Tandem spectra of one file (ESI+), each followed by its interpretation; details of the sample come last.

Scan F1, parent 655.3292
ms2 = [(114.0531,5),(142.0499,18,"C6H8NO3+"),(211.1066,10,"C10H15N2O3+"),(215.1008,4),(216.9874,5),(227.1048,10),(231.1328,46),(232.1379,5),(328.1524,19),(332.1843,6),(381.1786,5),(425.2053,8),(445.2202,6),(480.2242,6),(540.2690,4,"C24H38N5O9+"),(558.2796,64,"C24H40N5O10+"),(559.2784,20,"C28H39N4O8+"),(560.2864,4),(598.9720,4),(614.9363,3),(622.0222,4),(655.3296,100,"C29H47N6O11+ precursor")]
Result: Likely formula C29H46N6O11 ([M+H]+, ion C29H47N6O11+). Confidence 0.94. Retention time: 70 s.
Candidates for C29H46N6O11 [M+H]+, with the chance of each: CC(C)C(NC(=O)C1CC(O)CN1C(=O)C(NC(=O)C1CC(O)CN1C(=O)C1CC(O)CN1C(=O)C1CCCN1)C(C)O)C(=O)O (in silico) 16%; not listed 84%

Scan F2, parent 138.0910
ms2 = [(77.0382,46,"C6H5+"),(78.0426,3),(81.0333,5),(82.0381,7),(91.0537,67,"C7H7+"),(92.0592,5),(93.0698,22,"C7H9+"),(94.0391,6),(95.0498,12,"C6H7O+"),(102.0464,5),(103.0542,100,"C8H7+"),(104.0582,12),(105.0440,12),(110.0343,15),(119.0355,18),(121.0643,44,"C8H9O+"),(122.0682,10)]
Result: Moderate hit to Tyramine, NCCc1ccc(O)cc1; C8H11NO as [M+H]+. The formula is firmer than the structure. Retention time: 24 s.

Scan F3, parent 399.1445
ms2 = [(97.0282,38,"C5H5O2+"),(102.0547,15,"C4H8NO2+"),(136.0615,100),(137.0639,7),(250.0933,87,"C10H12N5O3+ (*CC1OC(n2cnc3c(N)ncnc32)C(O)C1O)"),(251.0958,10),(298.0967,5,"C11H16N5O3S+")]
Result: [M+H]+, C15H22N6O5S, C[S+](CCC(N)C(=O)[O-])CC1OC(n2cnc3c(N)ncnc32)C(O)C1O, S-adenosyl-L-methionine [level 2]. Retention time: 15 s.

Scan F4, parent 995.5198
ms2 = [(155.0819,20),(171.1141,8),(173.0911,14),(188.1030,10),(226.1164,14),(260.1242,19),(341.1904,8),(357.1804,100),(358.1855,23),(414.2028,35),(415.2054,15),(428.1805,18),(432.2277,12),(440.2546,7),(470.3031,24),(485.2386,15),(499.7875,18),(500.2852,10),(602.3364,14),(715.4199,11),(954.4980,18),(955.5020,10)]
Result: Not annotated. Retention time: 235 s.

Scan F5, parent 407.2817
ms2 = [(131.0858,16,"C10H11+"),(133.1019,20,"C10H13+"),(145.1014,29,"C11H13+"),(147.1172,17,"C11H15+"),(157.1014,20,"C12H13+"),(159.1176,38,"C12H15+"),(161.1331,20,"C12H17+"),(171.1172,20,"C13H15+"),(185.1344,22,"C14H17+"),(197.1331,54,"C15H17+"),(199.1481,30,"C15H19+"),(211.1483,20,"C16H19+"),(213.1638,62,"C16H21+"),(214.1658,16),(243.1394,34),(307.2423,68,"C23H31+"),(308.2479,24),(325.2553,25,"C23H33O+"),(335.2393,34,"C24H31O+"),(353.2493,100,"C24H33O2+"),(354.2526,28),(371.2598,27,"C24H35O3+")]
Result: 3-alpha-7-beta-12-keto, C24H38O5, [M+H]+, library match (level 2). SMILES C1CC(O)CC2CC(O)C3C(CC(=O)C4(C)C(C(C)CCC(=O)O)CCC34)C12C. Retention time: 271 s.

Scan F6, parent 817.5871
ms2 = [(245.1550,4),(311.1718,4),(325.2548,10,"C23H33O+"),(326.2577,4),(337.2528,7,"C24H33O+"),(353.2499,22),(354.2533,7),(355.2653,100,"C24H35O2+"),(356.2689,28),(371.2616,41,"C24H35O3+"),(372.2659,16),(373.2750,49,"C24H37O3+"),(374.2783,15),(389.2698,40,"C24H37O4+"),(390.2746,10),(391.2865,7,"C24H39O4+"),(407.2841,26),(408.2834,7),(410.2387,4)]
Result: Ion formula C48H81O10+; adduct and structure open. Confidence 1.00. Retention time: 282 s.
Candidates for C24H40O5 [2M+H]+, with the chance of each: Muricholic acid, CC(CCC(=O)O)C1CCC2C3C(O)C(O)C4CC(O)CCC4(C)C3CCC12C 30%; CC(CCC(=O)O)C1CCC2C3C(O)CC4CC(O)CCC4(C)C3C(O)CC12C 7%; not listed 63%

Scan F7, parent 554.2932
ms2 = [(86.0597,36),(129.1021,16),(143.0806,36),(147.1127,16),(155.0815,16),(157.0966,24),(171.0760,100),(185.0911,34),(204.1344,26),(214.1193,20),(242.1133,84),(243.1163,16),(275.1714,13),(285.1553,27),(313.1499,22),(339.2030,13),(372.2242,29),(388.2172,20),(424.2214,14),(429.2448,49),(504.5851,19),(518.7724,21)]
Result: Unassigned. Retention time: 146 s.

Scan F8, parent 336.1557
ms2 = [(86.0583,11,"C4H8NO+"),(120.0801,100,"C8H10N+"),(121.0824,11),(132.0649,29,"C5H10NO3+"),(133.0659,3),(158.0920,6,"C6H12N3O2+"),(175.1214,3),(177.1020,22,"C10H13N2O+"),(178.1064,4)]
Result: Likely formula C16H21N3O5 ([M+H]+, ion C16H22N3O5+). Confidence 0.97. Retention time: 101 s.
Candidates for C16H21N3O5 [M+H]+, with the chance of each: NCC(=O)NC(Cc1ccccc1)C(=O)N1CC(O)CC1C(=O)O (in silico) 20%; NC(Cc1ccccc1)C(=O)NCC(=O)N1CC(O)CC1C(=O)O (in silico) 3%; not listed 77%

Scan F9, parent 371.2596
ms2 = [(105.0695,24,"C8H9+"),(107.0869,24,"C8H11+"),(119.0851,25,"C9H11+"),(133.1006,22,"C10H13+"),(145.1017,57,"C11H13+"),(147.1171,24,"C11H15+"),(157.1007,54,"C12H13+"),(159.1168,62,"C12H15+"),(169.1021,29,"C13H13+"),(171.1165,24,"C13H15+"),(173.1337,25,"C13H17+"),(183.1174,26,"C14H15+"),(185.1334,38,"C14H17+"),(197.1335,45,"C15H17+"),(199.1479,26,"C15H19+"),(211.1479,56,"C16H19+"),(213.1624,34,"C16H21+"),(252.1890,21),(335.2382,34,"C24H31O+"),(353.2477,100,"C24H33O2+"),(355.2643,33),(371.2592,69,"C24H35O3+ precursor")]
Result: Ion formula C24H35O3+; adduct and structure open. Likely class: Steroids and steroid derivatives. Confidence 1.00. Retention time: 283 s.

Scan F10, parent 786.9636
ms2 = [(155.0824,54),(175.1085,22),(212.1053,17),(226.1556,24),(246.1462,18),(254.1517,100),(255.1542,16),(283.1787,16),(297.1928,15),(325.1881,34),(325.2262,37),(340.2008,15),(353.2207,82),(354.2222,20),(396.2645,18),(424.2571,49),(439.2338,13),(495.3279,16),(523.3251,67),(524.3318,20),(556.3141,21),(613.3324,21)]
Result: Unknown. Retention time: 247 s.

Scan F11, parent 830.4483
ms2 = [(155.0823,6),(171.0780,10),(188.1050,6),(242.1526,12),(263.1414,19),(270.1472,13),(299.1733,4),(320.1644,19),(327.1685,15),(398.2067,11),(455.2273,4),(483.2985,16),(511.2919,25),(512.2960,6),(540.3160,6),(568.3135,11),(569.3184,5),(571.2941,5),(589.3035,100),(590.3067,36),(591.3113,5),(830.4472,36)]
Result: Unknown. Retention time: 228 s.

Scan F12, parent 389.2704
ms2 = [(107.0855,23,"C8H11+"),(119.0859,19,"C9H11+"),(131.0859,17,"C10H11+"),(133.1014,22,"C10H13+"),(145.1015,28,"C11H13+"),(147.1171,25,"C11H15+"),(157.1018,29,"C12H13+"),(159.1173,32,"C12H15+"),(173.1324,17,"C13H17+"),(183.1167,17,"C14H15+"),(185.1320,19,"C14H17+"),(199.1488,26,"C15H19+"),(211.1492,28,"C16H19+"),(227.1444,33,"C16H19O+"),(229.1588,23,"C16H21O+"),(241.1596,17,"C17H21O+"),(245.1544,20,"C16H21O2+"),(317.2288,18,"C24H29+"),(335.2376,56,"C24H31O+"),(353.2485,100,"C24H33O2+"),(354.2513,21),(371.2593,54,"C24H35O3+")]
Result: Ion formula C24H37O4+; adduct and structure open. Likely class: Steroids and steroid derivatives. Confidence 1.00. Retention time: 284 s.

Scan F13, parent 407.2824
ms2 = [(133.1012,11,"C10H13+"),(143.0860,11,"C11H11+"),(145.1016,23,"C11H13+"),(147.1177,15,"C11H15+"),(157.1010,15,"C12H13+"),(159.1185,13),(171.1172,14,"C13H15+"),(185.1326,19,"C14H17+"),(197.1337,30,"C15H17+"),(199.1479,17,"C15H19+"),(211.1484,17,"C16H19+"),(213.1639,55,"C16H21+"),(225.1650,13),(243.1384,26),(307.2430,60,"C23H31+"),(308.2474,17),(317.2272,12,"C24H29+"),(325.2541,28,"C23H33O+"),(335.2381,32,"C24H31O+"),(353.2496,100,"C24H33O2+"),(354.2532,27),(371.2592,26,"C24H35O3+")]
Result: Level 2: 3-alpha-7-beta-12-keto | C24H38O5 | [M+H]+ | CC(CCC(=O)O)C1CCC2C3C(O)CC4CC(O)CCC4(C)C3CC(=O)C12C. Retention time: 270 s.

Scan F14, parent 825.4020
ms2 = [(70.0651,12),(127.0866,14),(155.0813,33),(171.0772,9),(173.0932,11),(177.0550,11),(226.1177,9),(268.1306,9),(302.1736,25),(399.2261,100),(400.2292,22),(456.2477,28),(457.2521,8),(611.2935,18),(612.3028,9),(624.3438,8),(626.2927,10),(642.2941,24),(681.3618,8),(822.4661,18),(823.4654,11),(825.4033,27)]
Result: Unassigned. Retention time: 179 s.

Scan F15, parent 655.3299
ms2 = [(114.0556,4,"C5H8NO2+"),(142.0499,19,"C6H8NO3+"),(169.0973,4,"C8H13N2O2+"),(177.1010,5,"C10H13N2O+"),(211.1046,9,"C5H15N4O5+"),(216.1082,4,"C7H14N5O3+"),(216.9904,6),(227.1019,6),(231.1339,57),(232.1352,8),(314.1709,5,"C14H24N3O5+"),(328.1518,29),(332.1868,9),(342.1704,4),(425.2029,11),(445.2383,6),(480.2051,5),(558.2754,85,"C24H40N5O10+"),(559.2816,21),(622.0283,5),(637.3115,5,"C29H45N6O10+"),(655.3287,100,"C29H47N6O11+ precursor")]
Result: Likely formula C29H46N6O11 ([M+H]+, ion C29H47N6O11+). Likely class: Carboxylic acids and derivatives. Confidence 0.93. Retention time: 72 s.
Candidates for C29H46N6O11 [M+H]+, with the chance of each: CC(C)C(NC(=O)C1CC(O)CN1C(=O)C(NC(=O)C1CC(O)CN1C(=O)C1CC(O)CN1C(=O)C1CCCN1)C(C)O)C(=O)O (in silico) 16%; not listed 84%

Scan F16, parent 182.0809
ms2 = [(77.0383,4,"C6H5+ phenyl"),(91.0539,100,"C7H7+ benzyl/tropylium"),(92.0570,7),(95.0487,33,"C6H7O+ (*c1ccc(O)cc1)"),(96.0526,3),(107.0487,16,"C7H7O+ hydroxybenzyl"),(109.0642,3),(118.0639,7),(119.0488,52,"C8H7O+"),(120.0528,4),(123.0437,36,"C7H7O2+"),(136.0752,52,"C8H10NO+ tyrosine immonium"),(137.0775,4),(147.0437,5)]
Result: [M+H]+, C9H11NO3, O=C(O)C(N)Cc1ccc(O)cc1, Tyrosine [level 2]. Retention time: 22 s.

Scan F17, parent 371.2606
ms2 = [(107.0847,10,"C8H11+"),(119.0855,14,"C9H11+"),(143.0874,11),(145.1021,20,"C11H13+"),(155.0851,15),(157.1024,18,"C12H13+"),(159.1172,19,"C12H15+"),(169.1025,26,"C13H13+"),(171.1167,13,"C13H15+"),(182.1089,9),(183.1191,18),(197.1334,53,"C15H17+"),(198.1396,12),(211.1477,18,"C16H19+"),(225.1625,10,"C17H21+"),(253.1970,9,"C19H25+"),(299.2040,13),(311.2014,23,"C21H27O2+"),(335.2434,11),(353.2488,100,"C24H33O2+"),(354.2518,23),(371.2592,26,"C24H35O3+ precursor")]
Result: Ion formula C24H35O3+; adduct and structure open. May be an in-source fragment. Confidence 1.00. Retention time: 270 s.

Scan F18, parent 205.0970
ms2 = [(91.0538,10,"C7H7+"),(115.0536,18,"C9H7+"),(117.0592,11),(117.0659,11,"C4H9N2O2+"),(118.0647,100,"C8H8N+ (*c1c[nH]c2ccccc12)"),(119.0681,6),(130.0648,17,"C9H8N+ indolylmethyl (quinolinium)"),(132.0806,25,"C9H10N+ (*Cc1c[nH]c2ccccc12)"),(142.0648,24,"C10H8N+"),(143.0730,41),(144.0800,37,"C10H10N+"),(146.0599,88,"C9H8NO+"),(147.0633,5),(159.0917,16,"C10H11N2+ tryptophan immonium"),(170.0600,20,"C11H8NO+"),(188.0704,12,"C11H10NO2+")]
Result: Level 2: Tryptophan | C11H12N2O2 | [M+H]+ | NC(Cc1c[nH]c2ccccc12)C(=O)O No standard was run, so an isomer is possible. Retention time: 73 s.

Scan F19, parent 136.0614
ms2 = [(92.0241,18,"C4H2N3+"),(94.0396,8,"C4H4N3+"),(109.0498,7,"C4H5N4+"),(119.0348,100,"C5H3N4+"),(120.0372,6),(136.0612,54,"C5H6N5+ precursor")]
Result: Level 2: Adenine | C5H5N5 | [M+H]+ | n1c[nH]c2ncnc(N)c12. Retention time: 91 s.

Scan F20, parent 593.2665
ms2 = [(86.0597,15,"C4H8NO+"),(173.0914,62,"C7H13N2O3+"),(174.0960,7),(197.0909,4,"C9H13N2O3+"),(201.0867,90,"C8H13N2O4+"),(202.0909,7),(215.1027,9,"C9H15N2O4+"),(227.1014,4,"C10H15N2O4+"),(231.1343,100,"C10H19N2O4+"),(232.1372,13),(243.0981,10,"C10H15N2O5+"),(314.1340,9,"C13H20N3O6+"),(344.1818,82,"C15H26N3O6+"),(345.1848,13),(413.2050,5),(431.2120,73),(432.2160,16),(473.2244,13),(593.2646,4,"C24H41N4O13+ precursor")]
Result: Likely formula C24H40N4O13 ([M+H]+, ion C24H41N4O13+). Confidence 0.93. Retention time: 25 s.
Candidates for C24H40N4O13 [M+H]+, with the chance of each: CC(C)C(NC(=O)C1CC(O)CN1C(=O)C1CC(O)CN1C(=O)C(N)COC1OC(CO)C(O)C(O)C1O)C(=O)O (in silico) 14%; not listed 86%

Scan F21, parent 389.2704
ms2 = [(95.0861,15,"C7H11+"),(107.0852,16,"C8H11+"),(133.1009,18,"C10H13+"),(145.1008,25,"C11H13+"),(147.1169,18,"C11H15+"),(157.1018,17,"C12H13+"),(159.1171,33,"C12H15+"),(173.1333,16,"C13H17+"),(175.1126,16,"C12H15O+"),(185.1335,16,"C14H17+"),(199.1487,23,"C15H19+"),(209.1338,16,"C16H17+"),(211.1487,22,"C16H19+"),(227.1442,34,"C16H19O+"),(229.1596,23,"C16H21O+"),(245.1543,19,"C16H21O2+"),(259.1702,16,"C17H23O2+"),(317.2273,20,"C24H29+"),(335.2383,49,"C24H31O+"),(353.2489,100,"C24H33O2+"),(354.2529,23),(371.2598,60,"C24H35O3+")]
Result: Ion formula C24H37O4+; adduct and structure open. Confidence 1.00. Retention time: 282 s.

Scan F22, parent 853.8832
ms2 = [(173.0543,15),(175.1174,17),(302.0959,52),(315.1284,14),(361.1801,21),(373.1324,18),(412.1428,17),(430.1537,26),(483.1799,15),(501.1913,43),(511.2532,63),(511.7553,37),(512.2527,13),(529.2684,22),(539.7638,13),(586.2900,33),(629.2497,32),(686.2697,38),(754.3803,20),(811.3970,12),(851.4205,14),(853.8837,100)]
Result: Not annotated. Retention time: 161 s.

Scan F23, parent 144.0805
ms2 = [(65.0399,3),(77.0383,3,"C6H5+"),(89.0378,5,"C7H5+"),(90.0444,3),(91.0547,21,"C7H7+"),(102.0470,3),(103.0547,11,"C8H7+"),(104.0584,3),(115.0540,68,"C9H7+"),(116.0582,20),(117.0597,47),(118.0630,7),(126.0465,3),(127.0538,12,"C10H7+"),(128.0502,12,"C9H6N+"),(129.0567,4),(141.0561,2),(142.0647,22),(144.0799,100,"C10H10N+ precursor")]
Result: Ion formula C10H10N+; adduct and structure open. Confidence 1.00. Retention time: 91 s.

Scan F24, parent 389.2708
ms2 = [(105.0713,12,"C8H9+"),(119.0830,11),(143.0855,13,"C11H11+"),(145.1013,29,"C11H13+"),(159.1181,13,"C12H15+"),(169.1025,11,"C13H13+"),(171.1165,14,"C13H15+"),(183.1173,20,"C14H15+"),(197.1332,32,"C15H17+"),(199.1481,18,"C15H19+"),(211.1482,15,"C16H19+"),(225.1631,13,"C17H21+"),(255.1772,11),(307.2427,14,"C23H31+"),(311.2009,18,"C21H27O2+"),(317.2256,15,"C24H29+"),(335.2385,45,"C24H31O+"),(336.2405,12),(353.2481,100,"C24H33O2+"),(354.2530,23),(369.2460,13),(371.2611,30,"C24H35O3+")]
Result: Ion formula C24H37O4+; adduct and structure open. Confidence 1.00. Retention time: 271 s.

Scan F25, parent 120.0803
ms2 = [(65.0426,4),(77.0385,33,"C6H5+"),(91.0538,32,"C7H7+"),(93.0700,4),(95.0480,5),(102.0454,12),(103.0533,100,"C8H7+"),(104.0547,13),(105.0460,11),(118.0652,9),(120.0808,16,"C8H10N+ precursor")]
Result: Ion formula C8H10N+; adduct and structure open. Confidence 1.00. Retention time: 35 s.

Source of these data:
Sample origin: Acinonyx jubatus
Instrument: maXis
Study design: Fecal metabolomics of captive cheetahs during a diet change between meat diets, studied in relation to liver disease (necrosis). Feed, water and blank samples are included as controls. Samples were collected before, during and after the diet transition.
Run details: time: Day 4; health: unhealthy; material: feces; method: C18 positive ESI maXis
Project: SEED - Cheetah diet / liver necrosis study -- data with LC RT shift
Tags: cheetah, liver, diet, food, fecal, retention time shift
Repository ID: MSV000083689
